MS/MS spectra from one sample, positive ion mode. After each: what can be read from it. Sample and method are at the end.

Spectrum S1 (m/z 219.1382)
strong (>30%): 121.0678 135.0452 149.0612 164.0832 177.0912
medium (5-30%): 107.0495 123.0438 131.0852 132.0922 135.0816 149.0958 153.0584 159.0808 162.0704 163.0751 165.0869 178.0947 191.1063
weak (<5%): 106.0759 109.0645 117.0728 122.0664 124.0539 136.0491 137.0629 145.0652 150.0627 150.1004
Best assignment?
Ion formula C14H19O2+; adduct and structure open. RT = 289 s.
Chance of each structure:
2,2,7,7-tetramethyl-3,6-dihydrofuro[3,2-g][1]benzofuran, CC1(C)Cc2ccc3c(c2O1)OC(C)(C)C3 as [M+H]+, p=0.23
2,2-dimethyl-7-(2-methylprop-2-enoxy)-3H-1-benzofuran, C=C(C)COc1cccc2c1OC(C)(C)C2 as [M+H]+, p=0.05
CC(C)(O)COc1cccc2c1OC(C)(C)C2 as [M+H-H2O]+, p=0.04
3,7-dimethyl-2,3,4,7,8,9-hexahydropyrano[2,3-g]chromene, CC1COc2cc3c(cc2C1)OC(C)CC3 as [M+H]+, p=0.03
other, p=0.65
Peaks:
191.1063 = C12H15O2+ loss of C2H4
177.0912 = C11H13O2+ loss of C3H6
164.0832 = C10H12O2+•
163.0751 = C10H11O2+ loss of C4H8
159.0808 = C11H11O+ loss of C3H8O
149.0958 = C10H13O+ loss of C4H6O
149.0612 = C9H9O2+ loss of C5H10
135.0816 = C9H11O+ loss of C5H8O
135.0452 = C8H7O2+ loss of C6H12
131.0852 = C10H11+ loss of C4H8O2
123.0438 = C7H7O2+ loss of C7H12
109.0645 = C7H9O+ loss of C7H10O
107.0495 = C7H7O+ loss of C7H12O

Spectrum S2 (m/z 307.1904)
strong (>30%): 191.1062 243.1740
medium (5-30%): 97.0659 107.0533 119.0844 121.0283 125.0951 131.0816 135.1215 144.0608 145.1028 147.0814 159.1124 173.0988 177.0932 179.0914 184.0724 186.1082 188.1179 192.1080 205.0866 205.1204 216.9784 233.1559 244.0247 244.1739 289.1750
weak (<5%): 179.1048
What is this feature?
Ion formula C18H27O4+; adduct and structure open. RT = 360 s.
Peaks:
243.1740 = C17H23O+ loss of CH2O2 + H2O
233.1559 = C15H21O2+ loss of C3H6O2
205.0866 = C12H13O3+ loss of C6H14O
191.1062 = C12H15O2+ loss of C6H12O2
184.0724 = C9H12O4+•
147.0814 = C10H11O+ loss of C8H16O3
121.0283 = C7H5O2+ loss of C11H22O2
97.0659 = C6H9O+

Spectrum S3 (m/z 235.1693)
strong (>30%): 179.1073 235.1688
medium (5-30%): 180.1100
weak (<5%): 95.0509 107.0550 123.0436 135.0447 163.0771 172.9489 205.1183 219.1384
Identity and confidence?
[M+H]+ of C15H22O2: 3,5-Ditert-butyl-4-hydroxybenzaldehyde, CC(C)(C)c1cc(C=O)cc(C(C)(C)C)c1O. RT = 362 s.
Chance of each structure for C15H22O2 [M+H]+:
3,5-Ditert-butyl-4-hydroxybenzaldehyde, CC(C)(C)c1cc(C=O)cc(C(C)(C)C)c1O, p=0.91
3,5-Di-tert-butylsalicylaldehyde, CC(C)(C)c1cc(C=O)c(O)c(C(C)(C)C)c1, p=0.05
other, p=0.04
Peaks:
235.1688 = C15H23O2+ (precursor)
179.1073 = C11H15O2+ (piece *c1cc(C=O)cc(C(C)(C)C)c1O)
123.0436 = C7H7O2+ loss of C8H16

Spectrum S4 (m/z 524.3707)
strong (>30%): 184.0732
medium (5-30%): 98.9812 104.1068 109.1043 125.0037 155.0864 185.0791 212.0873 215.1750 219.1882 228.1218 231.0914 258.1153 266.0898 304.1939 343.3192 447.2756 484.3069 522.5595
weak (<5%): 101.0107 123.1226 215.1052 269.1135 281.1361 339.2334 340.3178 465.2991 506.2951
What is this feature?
Ion formula C26H55NO7P+; adduct and structure open. Class: Glycerophospholipids. RT = 396 s.
Peaks:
465.2991 = C23H46O7P+ loss of C3H9N
215.1052 = C7H20O5P+
184.0732 = C5H15NO4P+
155.0864 = C12H11+
104.1068 = C5H14NO+

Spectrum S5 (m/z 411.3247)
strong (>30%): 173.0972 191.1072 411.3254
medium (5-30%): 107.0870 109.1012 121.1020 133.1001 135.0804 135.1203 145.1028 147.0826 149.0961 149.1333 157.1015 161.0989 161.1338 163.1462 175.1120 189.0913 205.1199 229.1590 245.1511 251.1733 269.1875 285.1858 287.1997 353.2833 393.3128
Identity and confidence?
Ion formula C28H43O2+; adduct and structure open. Class: Steroids and steroid derivatives. RT = 478 s.
Chance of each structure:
Ergosterol peroxide, CC(C)C(C)C=CC(C)C1CCC2C1(C)CCC1C23C=CC2(CC(O)CCC12C)OO3 as [M+H-H2O]+, p=0.12
C=C(CCC(C)C1CCC2C3=C(CCC21C)C1(C)CCC(O)CC1=CC3=O)C(C)C as [M+H]+ (in silico), p=0.06
cyathisterone, CC(C)C(C)C=CC(C)C1CCC2C3=CC(=O)C4CC(=O)CCC4(C)C3CCC21C as [M+H]+, p=0.04
other, p=0.78
Peaks:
411.3254 = C28H43O2+ (precursor)
353.2833 = C25H37O+ loss of C3H6O
287.1997 = C19H27O2+ loss of C9H16
285.1858 = C19H25O2+ loss of C9H18
229.1590 = C16H21O+ loss of C12H22O
191.1072 = C12H15O2+
189.0913 = C12H13O2+
175.1120 = C12H15O+
173.0972 = C12H13O+
161.1338 = C12H17+
157.1015 = C12H13+
149.1333 = C11H17+
149.0961 = C10H13O+
145.1028 = C11H13+
135.0804 = C9H11O+
121.1020 = C9H13+
109.1012 = C8H13+
107.0870 = C8H11+

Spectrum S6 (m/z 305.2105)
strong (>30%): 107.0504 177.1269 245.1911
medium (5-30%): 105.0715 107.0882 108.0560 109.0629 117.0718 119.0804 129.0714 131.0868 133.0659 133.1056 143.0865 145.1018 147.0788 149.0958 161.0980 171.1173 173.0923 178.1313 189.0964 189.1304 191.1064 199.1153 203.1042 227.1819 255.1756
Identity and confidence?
Ion formula C19H29O3+; adduct and structure open. RT = 374 s.
Chance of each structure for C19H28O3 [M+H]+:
CCC=CCC1C(=O)C=CC1CC=CCCCCC(=O)OC (in silico), p=0.10
other, p=0.90
Peaks:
255.1756 = C18H23O+ loss of CH6O2
245.1911 = C17H25O+ loss of C2H4O2
191.1064 = C12H15O2+ loss of C7H14O
177.1269 = C12H17O+ loss of C7H12O2
171.1173 = C13H15+ loss of C6H14O3
149.0958 = C10H13O+ loss of C9H16O2
145.1018 = C11H13+ loss of C8H16O3
143.0865 = C11H11+ loss of C8H18O3
133.0659 = C9H9O+ loss of C10H20O2
131.0868 = C10H11+ loss of C9H18O3
129.0714 = C10H9+ loss of C9H20O3
107.0504 = C7H7O+ loss of C12H22O2

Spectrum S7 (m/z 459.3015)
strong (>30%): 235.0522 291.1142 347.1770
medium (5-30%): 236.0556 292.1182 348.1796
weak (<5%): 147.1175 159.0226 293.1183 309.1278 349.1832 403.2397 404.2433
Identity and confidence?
Ion C28H44O3P+, likely [M+H]+ of C28H43O3P; structure open. Class: Benzene and substituted derivatives. RT = 510 s.
Chance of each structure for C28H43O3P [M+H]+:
bis(2,4-ditert-butylphenyl) hydrogen phosphite, CC(C)(C)c1ccc(OP(O)Oc2ccc(C(C)(C)C)cc2C(C)(C)C)c(C(C)(C)C)c1, p=0.49
bis(3,5-ditert-butylphenyl) hydrogen phosphite, CC(C)(C)c1cc(OP(O)Oc2cc(C(C)(C)C)cc(C(C)(C)C)c2)cc(C(C)(C)C)c1, p=0.03
bis(3,4-ditert-butylphenyl) hydrogen phosphite, CC(C)(C)c1ccc(OP(O)Oc2ccc(C(C)(C)C)c(C(C)(C)C)c2)cc1C(C)(C)C, p=0.03
other, p=0.45
Peaks:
403.2397 = C24H36O3P+ loss of C4H8
347.1770 = C20H28O3P+ loss of C8H16
291.1142 = C16H20O3P+ loss of C12H24
235.0522 = C12H12O3P+
147.1175 = C11H15+

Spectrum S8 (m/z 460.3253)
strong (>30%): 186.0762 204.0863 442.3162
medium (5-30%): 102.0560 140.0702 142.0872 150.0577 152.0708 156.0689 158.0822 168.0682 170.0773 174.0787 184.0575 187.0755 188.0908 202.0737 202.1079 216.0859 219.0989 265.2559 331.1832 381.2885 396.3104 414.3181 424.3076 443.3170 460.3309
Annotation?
Ion formula C24H46NO7+; adduct and structure open. RT = 352 s.
Peaks:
460.3309 = C24H46NO7+ (precursor)
442.3162 = C24H44NO6+ loss of H2O
424.3076 = C24H42NO5+ loss of 2 H2O
396.3104 = C23H42NO4+ loss of CH2O2 + H2O
204.0863 = C8H14NO5+
202.1079 = C9H16NO4+
187.0755 = C12H11O2+
186.0762 = C8H12NO4+
158.0822 = C7H12NO3+
152.0708 = C8H10NO2+
142.0872 = C7H12NO2+
140.0702 = C7H10NO2+
102.0560 = C4H8NO2+

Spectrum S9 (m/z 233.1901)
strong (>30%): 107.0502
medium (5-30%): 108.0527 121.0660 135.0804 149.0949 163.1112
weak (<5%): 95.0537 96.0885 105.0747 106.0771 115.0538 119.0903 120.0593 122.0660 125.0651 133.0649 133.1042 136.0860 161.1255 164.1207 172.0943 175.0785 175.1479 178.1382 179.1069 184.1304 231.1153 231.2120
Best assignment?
Ion formula C16H25O+; adduct and structure open. RT = 378 s.
Peaks:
163.1112 = C11H15O+ loss of C5H10
135.0804 = C9H11O+ loss of C7H14
121.0660 = C8H9O+ loss of C8H16
107.0502 = C7H7O+ loss of C9H18

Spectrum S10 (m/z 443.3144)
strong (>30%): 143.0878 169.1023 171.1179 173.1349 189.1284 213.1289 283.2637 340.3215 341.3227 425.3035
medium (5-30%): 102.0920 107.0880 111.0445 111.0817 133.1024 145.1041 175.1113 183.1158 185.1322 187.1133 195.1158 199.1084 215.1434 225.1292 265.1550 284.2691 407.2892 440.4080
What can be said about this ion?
Ion formula C28H43O4+; adduct and structure open. RT = 405 s.
Peaks:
341.3227 = C25H41+ loss of C3H2O4
283.2637 = C18H35O2+ loss of C10H8O2
225.1292 = C16H17O+
215.1434 = C15H19O+
213.1289 = C15H17O+
189.1284 = C13H17O+
187.1133 = C13H15O+
185.1322 = C14H17+
175.1113 = C12H15O+
171.1179 = C13H15+
169.1023 = C13H13+
133.1024 = C10H13+
111.0817 = C7H11O+
111.0445 = C6H7O2+

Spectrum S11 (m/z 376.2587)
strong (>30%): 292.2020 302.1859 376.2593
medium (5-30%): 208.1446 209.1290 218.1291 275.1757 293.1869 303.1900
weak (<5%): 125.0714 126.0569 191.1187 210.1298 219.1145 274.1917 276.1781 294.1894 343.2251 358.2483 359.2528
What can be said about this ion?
Ion formula C21H34N3O3+; adduct and structure open. Class: Benzene and substituted derivatives. RT = 312 s.
Peaks:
376.2593 = C21H34N3O3+ (precursor)
358.2483 = C21H32N3O2+ loss of H2O
302.1859 = C17H24N3O2+ loss of C4H10O
293.1869 = C16H25N2O3+ loss of C5H9N
292.2020 = C16H26N3O2+ loss of C5H8O
275.1757 = C16H23N2O2+ loss of C5H11NO
274.1917 = C16H24N3O+ loss of C5H10O2
219.1145 = C12H15N2O2+ loss of C9H19NO
218.1291 = C12H16N3O+ loss of C9H18O2
209.1290 = C11H17N2O2+ loss of C10H17NO
208.1446 = C11H18N3O+ loss of C10H16O2
125.0714 = C6H9N2O+

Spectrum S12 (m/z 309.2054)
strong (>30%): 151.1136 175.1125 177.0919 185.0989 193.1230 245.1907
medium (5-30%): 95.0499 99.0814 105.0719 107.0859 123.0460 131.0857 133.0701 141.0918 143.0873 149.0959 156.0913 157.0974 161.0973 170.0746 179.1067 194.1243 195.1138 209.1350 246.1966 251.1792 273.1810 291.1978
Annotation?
Ion formula C18H29O4+; adduct and structure open. RT = 333 s.
Peaks:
291.1978 = C18H27O3+ loss of H2O
245.1907 = C17H25O+ loss of CH2O2 + H2O
193.1230 = C12H17O2+ loss of C6H12O2
179.1067 = C11H15O2+ loss of C7H14O2
177.0919 = C11H13O2+ loss of C7H16O2
175.1125 = C12H15O+ loss of C6H14O3
161.0973 = C11H13O+ loss of C7H16O3
149.0959 = C10H13O+ loss of C8H16O3
141.0918 = C8H13O2+ loss of C10H16O2
131.0857 = C10H11+ loss of C8H18O4
107.0859 = C8H11+
99.0814 = C6H11O+
95.0499 = C6H7O+

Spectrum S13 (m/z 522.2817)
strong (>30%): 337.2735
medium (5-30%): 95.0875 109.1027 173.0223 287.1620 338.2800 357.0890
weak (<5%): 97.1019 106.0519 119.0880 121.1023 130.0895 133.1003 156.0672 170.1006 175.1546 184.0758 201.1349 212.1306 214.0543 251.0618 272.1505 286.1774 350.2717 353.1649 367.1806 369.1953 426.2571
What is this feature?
Ion formula C24H45NO9P+; adduct and structure open. Class: Glycerophospholipids. RT = 337 s.
Peaks:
350.2717 = C21H36NO3+ loss of C3H9O6P
337.2735 = C21H37O3+ loss of C3H8NO6P
287.1620 = C11H28O6P+
184.0758 = C12H10NO+
173.0223 = C3H10O6P+
121.1023 = C9H13+

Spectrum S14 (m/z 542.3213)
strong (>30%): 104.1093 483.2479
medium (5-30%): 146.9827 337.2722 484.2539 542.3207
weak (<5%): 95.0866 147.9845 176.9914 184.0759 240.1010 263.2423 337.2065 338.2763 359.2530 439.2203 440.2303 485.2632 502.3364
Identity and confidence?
Ion C26H50NNaO7P+, likely [M+Na]+ of C26H50NO7P; structure open. Class: Glycerophospholipids. RT = 349 s.
Peaks:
542.3207 = C26H50NNaO7P+ (precursor)
483.2479 = C23H41NaO7P+ loss of C3H9N
337.2722 = C19H38NaO3+
146.9827 = C2H5NaO4P+

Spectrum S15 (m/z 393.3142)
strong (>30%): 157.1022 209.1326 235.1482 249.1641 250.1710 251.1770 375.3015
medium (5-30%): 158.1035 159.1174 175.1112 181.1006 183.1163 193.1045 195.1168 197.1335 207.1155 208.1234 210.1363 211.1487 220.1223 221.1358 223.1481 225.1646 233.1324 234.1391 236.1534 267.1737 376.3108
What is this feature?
Ion formula probably C28H41O+. RT = 447 s.
Peaks:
267.1737 = C19H23O+ loss of C9H18
250.1710 = C19H22+•
249.1641 = C19H21+ loss of C9H20O
235.1482 = C18H19+ loss of C10H22O
225.1646 = C17H21+ loss of C11H20O
223.1481 = C17H19+ loss of C11H22O
211.1487 = C16H19+ loss of C12H22O
209.1326 = C16H17+ loss of C12H24O
197.1335 = C15H17+ loss of C13H24O
195.1168 = C15H15+ loss of C13H26O
183.1163 = C14H15+
175.1112 = C12H15O+
159.1174 = C12H15+
157.1022 = C12H13+

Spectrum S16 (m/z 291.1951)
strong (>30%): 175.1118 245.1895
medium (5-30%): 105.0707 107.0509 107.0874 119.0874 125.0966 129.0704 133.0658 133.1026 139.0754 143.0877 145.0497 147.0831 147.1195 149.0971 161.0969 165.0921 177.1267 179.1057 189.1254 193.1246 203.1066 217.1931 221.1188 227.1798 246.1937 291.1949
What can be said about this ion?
Ion formula C18H27O3+; adduct and structure open. RT = 346 s.
Peaks:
291.1949 = C18H27O3+ (precursor)
245.1895 = C17H25O+ loss of CH2O2
227.1798 = C17H23+ loss of CH2O2 + H2O
221.1188 = C13H17O3+ loss of C5H10
203.1066 = C13H15O2+ loss of C5H12O
175.1118 = C12H15O+ loss of C6H12O2
165.0921 = C10H13O2+ loss of C8H14O
161.0969 = C11H13O+ loss of C7H14O2
149.0971 = C10H13O+ loss of C8H14O2
139.0754 = C8H11O2+ loss of C10H16O
133.1026 = C10H13+ loss of C8H14O3
133.0658 = C9H9O+ loss of C9H18O2
129.0704 = C10H9+ loss of C8H18O3
125.0966 = C8H13O+ loss of C10H14O2
105.0707 = C8H9+ loss of C10H18O3

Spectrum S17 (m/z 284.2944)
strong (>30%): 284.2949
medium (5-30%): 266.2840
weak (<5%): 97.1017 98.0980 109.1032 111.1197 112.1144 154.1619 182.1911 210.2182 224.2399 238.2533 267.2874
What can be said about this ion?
Ion C18H38NO+, likely [M+H]+ of C18H37NO; structure open. RT = 506 s.
Chance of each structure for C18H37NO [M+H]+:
N-octadecylidenehydroxylamine, CCCCCCCCCCCCCCCCCC=NO, p=0.32
N-octadecan-2-ylidenehydroxylamine, CCCCCCCCCCCCCCCCC(C)=NO, p=0.13
other, p=0.55
Peaks:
284.2949 = C18H38NO+ (precursor)
266.2840 = C18H36N+ loss of H2O
238.2533 = C16H32N+ loss of C2H6O
182.1911 = C12H24N+ loss of C6H14O
97.1017 = C7H13+ loss of C11H25NO

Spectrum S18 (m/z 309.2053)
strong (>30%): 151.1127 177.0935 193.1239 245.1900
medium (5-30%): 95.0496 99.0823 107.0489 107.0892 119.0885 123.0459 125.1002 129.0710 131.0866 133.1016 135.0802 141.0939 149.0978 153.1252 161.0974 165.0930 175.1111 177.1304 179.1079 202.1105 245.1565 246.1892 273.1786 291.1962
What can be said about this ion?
Ion formula C18H29O4+; adduct and structure open. RT = 300 s.
Peaks:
291.1962 = C18H27O3+ loss of H2O
245.1900 = C17H25O+ loss of CH2O2 + H2O
193.1239 = C12H17O2+ loss of C6H12O2
179.1079 = C11H15O2+ loss of C7H14O2
161.0974 = C11H13O+ loss of C7H16O3
151.1127 = C10H15O+ loss of C8H14O3
135.0802 = C9H11O+ loss of C9H18O3
133.1016 = C10H13+ loss of C8H16O4
131.0866 = C10H11+ loss of C8H18O4
129.0710 = C10H9+ loss of C8H20O4
107.0489 = C7H7O+
95.0496 = C6H7O+

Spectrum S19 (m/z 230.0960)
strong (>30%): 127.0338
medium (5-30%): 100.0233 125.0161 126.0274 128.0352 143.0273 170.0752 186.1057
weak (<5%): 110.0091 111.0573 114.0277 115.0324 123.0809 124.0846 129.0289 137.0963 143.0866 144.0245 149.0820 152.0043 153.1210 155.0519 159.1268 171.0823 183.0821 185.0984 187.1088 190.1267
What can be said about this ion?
Ion formula C9H16N3O2S+; adduct and structure open. Class: Carboxylic acids and derivatives. RT = 242 s.
Peaks:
186.1057 = C8H16N3S+ loss of CO2
170.0752 = C7H12N3S+ loss of C2H4O2
143.0273 = C5H7N2OS+ loss of C4H9NO
127.0338 = C5H7N2S+ loss of C4H9NO2
115.0324 = C4H7N2S+ loss of C5H9NO2

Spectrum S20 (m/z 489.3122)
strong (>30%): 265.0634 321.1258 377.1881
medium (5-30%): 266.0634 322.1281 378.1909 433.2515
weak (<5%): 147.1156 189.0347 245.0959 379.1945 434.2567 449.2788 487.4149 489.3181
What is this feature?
Ion C29H46O4P+, likely [M+H]+ of C29H45O4P; structure open. Class: Organic phosphoric acids and derivatives. RT = 512 s.
Chance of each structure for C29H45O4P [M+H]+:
bis(2,4-ditert-butylphenyl) methyl phosphate, COP(=O)(Oc1ccc(C(C)(C)C)cc1C(C)(C)C)Oc1ccc(C(C)(C)C)cc1C(C)(C)C, p=0.30
Cc1cc(C(C)(C)C)c(OP(=O)(O)Oc2ccc(C(C)(C)C)cc2C(C)(C)C)c(C(C)(C)C)c1 (in silico), p=0.08
other, p=0.62
Peaks:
489.3181 = C29H46O4P+ (precursor)
433.2515 = C25H38O4P+ loss of C4H8
377.1881 = C21H30O4P+ loss of C8H16
321.1258 = C17H22O4P+ loss of C12H24
265.0634 = C13H14O4P+

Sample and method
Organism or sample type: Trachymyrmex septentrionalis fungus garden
MS platform: maXis
Extract: dichloromethane:methanol 2:1
Material: fungus garden
Method: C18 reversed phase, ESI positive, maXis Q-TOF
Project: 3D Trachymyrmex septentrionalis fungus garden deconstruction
